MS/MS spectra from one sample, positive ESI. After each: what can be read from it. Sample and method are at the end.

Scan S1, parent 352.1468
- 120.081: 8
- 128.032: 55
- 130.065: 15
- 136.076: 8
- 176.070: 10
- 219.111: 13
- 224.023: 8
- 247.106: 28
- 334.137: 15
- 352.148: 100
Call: C14H23N3NaO6+; most likely C14H23N3O6 as [M+Na]+. No structure assigned. Estimated probability 0.91. It comes off at 62 s.
Peak formulas, by exact mass: 352.148 C14H23N3NaO6+ (precursor); 334.137 C14H21N3NaO5+; 247.106 C11H16N2NaO3+; 219.111 C10H16N2NaO2+; 176.070 C10H10NO2+; 136.076 C8H10NO+; 130.065 C9H8N+; 128.032 C3H7NNaO3+; 120.081 C8H10N+

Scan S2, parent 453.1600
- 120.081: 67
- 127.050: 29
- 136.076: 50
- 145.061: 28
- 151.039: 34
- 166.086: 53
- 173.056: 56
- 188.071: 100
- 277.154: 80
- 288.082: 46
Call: C19H25N4O9+; most likely C19H24N4O9 as [M+H]+. No structure assigned. Estimated probability 0.97. It comes off at 62 s.
Peak formulas, by exact mass: 288.082 C10H14N3O7+; 277.154 C15H21N2O3+; 188.071 C11H10NO2+; 173.056 C6H9N2O4+; 166.086 C9H12NO2+; 151.039 C8H7O3+; 145.061 C5H9N2O3+; 136.076 C8H10NO+; 127.050 C5H7N2O2+; 120.081 C8H10N+
Possible structures for C19H24N4O9 [M+H]+ (probability): 0.07 NCC(=O)NC(CC(=O)O)C(=O)NC(CC(=O)O)C(=O)NC(Cc1ccccc1)C(=O)O (in silico); 0.04 NC(CC(=O)O)C(=O)NCC(=O)NC(CC(=O)O)C(=O)NC(Cc1ccccc1)C(=O)O (in silico); 0.89 other

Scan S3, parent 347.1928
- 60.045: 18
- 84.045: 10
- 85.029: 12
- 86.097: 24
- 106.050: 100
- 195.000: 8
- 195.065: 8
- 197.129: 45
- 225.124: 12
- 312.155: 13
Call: C14H27N4O6+; most likely C14H23N3O6 as [M+NH4]+. No structure assigned. Estimated probability 0.99. It comes off at 64 s.
Peak formulas, by exact mass: 312.155 C14H22N3O5+; 225.124 C11H17N2O3+; 197.129 C10H17N2O2+; 106.050 C3H8NO3+; 86.097 C5H12N+; 85.029 C4H5O2+; 84.045 C4H6NO+; 60.045 C2H6NO+
Possible structures (probability): 0.05 Gln-Ile-Ser, CCC(C)C(NC(=O)C(N)CCC(N)=O)C(=O)NC(CO)C(=O)O as [M+H]+; 0.05 Gln-Leu-Ser, CC(C)CC(NC(=O)C(N)CCC(N)=O)C(=O)NC(CO)C(=O)O as [M+H]+; 0.04 CC(C)CC(NC(=O)C1CCC(=O)N1)C(=O)NC(CO)C(=O)O as [M+NH4]+ (in silico); 0.86 other

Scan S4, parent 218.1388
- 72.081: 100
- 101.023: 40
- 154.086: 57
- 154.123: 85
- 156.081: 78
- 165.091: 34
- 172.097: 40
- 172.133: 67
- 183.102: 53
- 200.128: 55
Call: Ion formula C10H20NO4+; adduct and structure open. Likely class: Carboxylic acids and derivatives. Estimated probability 1.00. It comes off at 64 s.
Peak formulas, by exact mass: 200.128 C10H18NO3+; 183.102 C10H15O3+; 172.133 C9H18NO2+; 172.097 C8H14NO3+; 165.091 C10H13O2+; 154.123 C9H16NO+; 154.086 C8H12NO2+; 101.023 C4H5O3+; 72.081 C4H10N+

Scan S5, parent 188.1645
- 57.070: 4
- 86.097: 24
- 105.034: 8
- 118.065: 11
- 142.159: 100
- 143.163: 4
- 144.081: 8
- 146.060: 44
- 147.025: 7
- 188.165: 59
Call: C10H22NO2+; most likely C10H21NO2 as [M+H]+. No structure assigned. Estimated probability 0.99. It comes off at 65 s.
Peak formulas, by exact mass: 188.165 C10H22NO2+ (precursor); 142.159 C9H20N+; 86.097 C5H12N+; 57.070 C4H9+

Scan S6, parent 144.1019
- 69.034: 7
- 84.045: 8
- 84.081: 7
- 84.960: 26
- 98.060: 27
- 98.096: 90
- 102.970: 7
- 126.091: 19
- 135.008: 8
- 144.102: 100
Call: Ion formula C7H14NO2+; adduct and structure open. Estimated probability 1.00. It comes off at 65 s.
Peak formulas, by exact mass: 144.102 C7H14NO2+ (precursor); 126.091 C7H12NO+; 98.096 C6H12N+; 98.060 C5H8NO+; 84.081 C5H10N+; 84.045 C4H6NO+; 69.034 C4H5O+

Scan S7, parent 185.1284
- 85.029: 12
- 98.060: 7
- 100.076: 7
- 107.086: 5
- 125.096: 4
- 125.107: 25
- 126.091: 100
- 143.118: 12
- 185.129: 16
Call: C9H17N2O2+; most likely C9H16N2O2 as [M+H]+. No structure assigned. Estimated probability 0.93. It comes off at 66 s.
Peak formulas, by exact mass: 185.129 C9H17N2O2+ (precursor); 143.118 C7H15N2O+; 126.091 C7H12NO+; 125.107 C7H13N2+; 125.096 C8H13O+; 107.086 C8H11+; 100.076 C5H10NO+; 98.060 C5H8NO+; 85.029 C4H5O2+
Possible structures for C9H16N2O2 [M+H]+ (probability): 0.48 N-[3-(2-oxopyrrolidin-1-yl)propyl]acetamide, CC(=O)NCCCN1CCCC1=O; 0.52 other

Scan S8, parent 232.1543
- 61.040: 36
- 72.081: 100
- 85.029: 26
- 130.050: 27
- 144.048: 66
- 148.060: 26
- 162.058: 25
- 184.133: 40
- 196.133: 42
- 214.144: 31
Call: Ion formula C11H22NO4+; adduct and structure open. Estimated probability 0.99. It comes off at 66 s.
Peak formulas, by exact mass: 214.144 C11H20NO3+; 196.133 C11H18NO2+; 184.133 C10H18NO2+; 148.060 C5H10NO4+; 130.050 C5H8NO3+; 85.029 C4H5O2+; 72.081 C4H10N+

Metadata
Species: Homo sapiens
Mass spectrometer: Q Exactive
Preparation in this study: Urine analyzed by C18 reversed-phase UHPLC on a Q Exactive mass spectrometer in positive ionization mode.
Method: C18 RP-UHPLC positive mode, Q Exactive
Material: urine
Clinical group: healthy
Title: SEED Grants - - Urine
